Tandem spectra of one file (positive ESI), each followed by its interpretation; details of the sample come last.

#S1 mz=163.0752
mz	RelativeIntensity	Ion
93.070	23
105.034	999	C7H5O+
107.086	41	C8H11+
121.101	32
121.958	22
135.080	32
135.117	25
145.101	30
163.075	550	C10H11O2+ (precursor)
Result: Composition C10H11O2+; not identified further. Estimated probability 1.00. tR 7.2 min.

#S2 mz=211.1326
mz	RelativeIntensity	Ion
57.034	236	C3H5O+
81.070	144	C6H9+
83.050	84	C5H7O+
85.065	111	C5H9O+
91.055	150	C7H7+
93.070	230	C7H9+
95.050	525	C6H7O+
95.086	107	C7H11+
99.044	93	C5H7O2+
105.070	143	C8H9+
107.086	190	C8H11+
109.065	226	C7H9O+
109.102	110	C8H13+
113.060	742	C6H9O2+
119.086	176	C9H11+
123.117	87	C9H15+
133.101	405	C10H13+
137.060	135	C8H9O2+
137.096	386	C9H13O+
147.117	511	C11H15+
151.075	112	C9H11O2+
151.112	455	C10H15O+
161.096	156	C11H13O+
165.127	976	C11H17O+
175.112	160	C12H15O+
179.107	699	C11H15O2+
193.122	999	C12H17O2+
211.133	778	C12H19O3+ (precursor)
Result: Composition C12H19O3+; not identified further. Estimated probability 1.00. tR 7.3 min.

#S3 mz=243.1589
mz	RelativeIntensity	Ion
57.034	186	C3H5O+
81.070	95	C6H9+
85.029	53	C4H5O2+
91.055	100	C7H7+
93.070	206	C7H9+
95.050	238	C6H7O+
95.086	66	C7H11+
105.070	70	C8H9+
107.086	140	C8H11+
109.065	166	C7H9O+
113.060	349	C6H9O2+
119.086	97	C9H11+
133.101	97	C10H13+
137.096	77	C9H13O+
147.117	477	C11H15+
161.133	160	C12H17+
165.127	999	C11H17O+
179.106	51	C11H15O2+
179.143	181	C12H19O+
183.116	52
189.127	58	C13H17O+
193.122	939	C12H17O2+
197.132	63
207.138	192	C13H19O2+
211.133	290	C12H19O3+
217.975	115
225.148	296	C13H21O3+
243.159	242	C13H23O4+ (precursor)
Result: Composition C13H23O4+; not identified further. Estimated probability 1.00. tR 7.3 min.

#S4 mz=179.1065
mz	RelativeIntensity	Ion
55.935	11
59.050	16	C3H7O+
79.055	8
81.070	15
91.055	22	C7H7+
93.070	107	C7H9+
95.050	9
95.086	14
105.070	49	C8H9+
107.086	202	C8H11+
109.065	13
109.101	14
119.049	9
119.086	34	C9H11+
121.065	89	C8H9O+
121.101	9
123.081	9
128.951	50
133.101	341	C10H13+
135.117	30	C10H15+
137.060	24	C8H9O2+
137.096	18	C9H13O+
146.961	41
151.112	185	C10H15O+
161.096	391	C11H13O+
161.132	23
169.977	28
179.107	999	C11H15O2+ (precursor)
Result: Composition C11H15O2+; not identified further. Estimated probability 1.00. tR 7.3 min.

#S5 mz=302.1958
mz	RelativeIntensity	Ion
83.086	44	C6H11+
91.055	24
95.050	32
95.086	42	C7H11+
97.065	73	C6H9O+
107.086	30
111.081	47	C7H11O+
113.060	79	C6H9O2+
123.044	138	C7H7O2+
135.117	36
139.075	135	C8H11O2+
141.055	26
145.101	24
147.117	65	C11H15+
157.086	35
161.133	29
171.117	97	C13H15+
189.127	215	C13H17O+
207.138	571	C13H19O2+
217.122	233	C14H17O2+
217.187	81
217.201	49
235.133	450	C14H19O3+
253.143	999	C14H21O4+
261.110	26
271.154	290	C14H23O5+
285.132	24
285.169	250	C15H25O5+
Result: Composition C15H28NO5+; not identified further. Estimated probability 1.00. tR 7.3 min.

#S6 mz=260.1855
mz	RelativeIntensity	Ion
57.034	125	C3H5O+
73.029	209	C3H5O2+
81.070	84	C6H9+
93.071	85	C7H9+
95.086	117	C7H11+
105.070	90	C8H9+
111.044	71	C6H7O2+
113.060	100	C6H9O2+
119.086	73	C9H11+
135.117	97	C10H15+
161.132	379	C12H17+
165.128	166	C11H17O+
170.117	129	C9H16NO2+
179.143	829	C12H19O+
189.128	86	C13H17O+
193.122	389	C12H17O2+
197.154	138	C12H21O2+
207.138	890	C13H19O2+
211.133	330	C12H19O3+
214.131	80
217.979	408
217.992	313
219.102	72
219.113	130
225.148	705	C13H21O3+
228.079	111
242.117	79
243.159	999	C13H23O4+
Result: Ion C13H26NO4+, likely [M+NH4]+ of C13H22O4; structure open. Estimated probability 0.93. tR 7.3 min.

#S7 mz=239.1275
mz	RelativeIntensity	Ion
59.050	551	C3H7O+
81.070	194	C6H9+
105.034	707	C7H5O+
107.086	188	C8H11+
109.065	225	C7H9O+
119.086	176	C9H11+
121.101	193	C9H13+
123.081	210	C8H11O+
133.101	308	C10H13+
135.080	366	C9H11O+
137.096	204	C9H13O+
147.117	266	C11H15+
161.096	357	C11H13O+
161.133	216	C12H17+
163.075	999	C10H11O2+
163.112	879	C11H15O+
165.091	202	C10H13O2+
165.127	365	C11H17O+
175.148	170
179.106	519	C11H15O2+
189.091	204	C12H13O2+
193.122	290	C12H17O2+
207.102	529	C12H15O3+
207.138	506
221.117	407	C13H17O3+
221.154	581
225.112	233	C12H17O4+
239.128	927	C13H19O4+ (precursor)
Result: Ion C13H19O4+, likely [M+H]+ of C13H18O4; structure open. Estimated probability 0.80. tR 7.3 min.

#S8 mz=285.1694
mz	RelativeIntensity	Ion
95.086	232	C7H11+
97.065	206	C6H9O+
109.101	189	C8H13+
113.060	312	C6H9O2+
119.086	176	C9H11+
121.101	188	C9H13+
123.044	238	C7H7O2+
123.081	200	C8H11O+
137.096	244	C9H13O+
139.075	386	C8H11O2+
147.117	256	C11H15+
171.116	174	C13H15+
189.128	466	C13H17O+
207.138	999	C13H19O2+
216.952	348
216.965	729
217.122	480	C14H17O2+
225.091	187
225.127	213
235.133	713	C14H19O3+
239.106	223
239.143	354
243.138	219
249.148	220	C15H21O3+
253.144	786	C14H21O4+
267.137	242
267.159	213	C15H23O4+
285.167	301	C15H25O5+ (precursor)
Result: Ion C15H25O5+, likely [M+H]+ of C15H24O5; structure open. Estimated probability 0.90. tR 7.3 min.

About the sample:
Study organism: Synechococcus and Environmental
MS platform: Q-Exactive HF
Preparation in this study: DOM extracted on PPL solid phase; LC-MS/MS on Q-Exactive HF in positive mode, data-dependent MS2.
Method: Q-Exactive HF, positive mode, MS2
Title: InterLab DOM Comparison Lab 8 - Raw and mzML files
Keywords: InterLab DOM Samples
MassIVE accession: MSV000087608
